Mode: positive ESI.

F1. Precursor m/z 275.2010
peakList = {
    275.2012: (103, "C18H27O2+ (precursor)"),
    159.1175: 21,
    149.0961: 36,
    147.1167: 30,
    145.1013: 28,
    135.1167: 26,
    133.1011: (67, "C10H13+"),
    131.0854: 34,
    121.1012: 38,
    119.0855: (57, "C9H11+"),
    117.0699: 22,
    109.1011: (51, "C8H13+"),
    109.0651: 29,
    107.0854: (44, "C8H11+"),
    107.0491: (226, "C7H7O+"),
    105.0699: (88, "C8H9+"),
    97.1012: 21,
    95.0855: (100, "C7H11+"),
    95.0491: (1000, "C6H7O+"),
    93.0699: (69, "C7H9+"),
    91.0542: (77, "C7H7+"),
    88.0756: 26,
    83.0855: 33,
    83.0492: 22,
    81.0700: (130, "C6H9+"),
    81.0337: (409, "C5H5O+"),
    79.0544: (130, "C6H7+")
}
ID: Composition C18H27O2+; not identified further. RT 10.0 min.

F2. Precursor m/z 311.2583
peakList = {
    251.2365: (43, "C17H31O+ loss of C2H4O2"),
    233.2263: 36,
    149.1325: (49, "C11H17+"),
    137.1326: (54, "C10H17+"),
    135.1167: 186,
    123.1168: (110, "C9H15+"),
    121.1011: 277,
    111.1170: 33,
    109.1011: (348, "C8H13+"),
    107.0855: (140, "C8H11+"),
    97.1011: (133, "C7H13+"),
    97.0647: 22,
    95.0855: (1000, "C7H11+"),
    93.0699: (243, "C7H9+"),
    91.0541: 31,
    83.0856: (168, "C6H11+"),
    81.0700: (896, "C6H9+"),
    79.0544: (193, "C6H7+"),
    71.0495: 34
}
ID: Composition C19H35O3+; not identified further. Likely class: Fatty Acyls. RT 10.0 min.

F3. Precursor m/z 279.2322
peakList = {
    279.2323: (387, "C18H31O2+ (precursor)"),
    266.8559: 54,
    243.2105: (59, "C18H27+ loss of 2 H2O"),
    219.0577: 74,
    209.2078: 58,
    209.1533: (55, "C13H21O2+ loss of C5H10"),
    192.9116: 58,
    177.1264: 47,
    166.1887: 51,
    149.0236: 285,
    147.1170: (73, "C11H15+"),
    137.1327: (90, "C10H17+"),
    135.1163: 115,
    131.0852: (72, "C10H11+"),
    123.1170: (227, "C9H15+"),
    121.1011: 139,
    119.0853: (80, "C9H11+"),
    109.1013: (389, "C8H13+"),
    108.8717: 46,
    107.0856: (147, "C8H11+"),
    97.1009: (58, "C7H13+"),
    95.0855: (839, "C7H11+"),
    93.0699: (189, "C7H9+"),
    83.0855: (62, "C6H11+"),
    81.0700: (1000, "C6H9+"),
    80.9481: 74,
    79.0545: (148, "C6H7+")
}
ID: Composition C18H31O2+; not identified further. Likely class: Fatty Acyls. RT 10.0 min.

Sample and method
Listed for the study as a whole: Homo sapiens, Solanum lycopersicum
Acquired on: Q Exactive
Group: mixture percent fecal 1_fecal 2_tomato_serum: 20_20_40_20
Extract: 70/30 methanol/water, SPE
Method: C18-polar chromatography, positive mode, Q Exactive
Material: mixture of extracts
Project: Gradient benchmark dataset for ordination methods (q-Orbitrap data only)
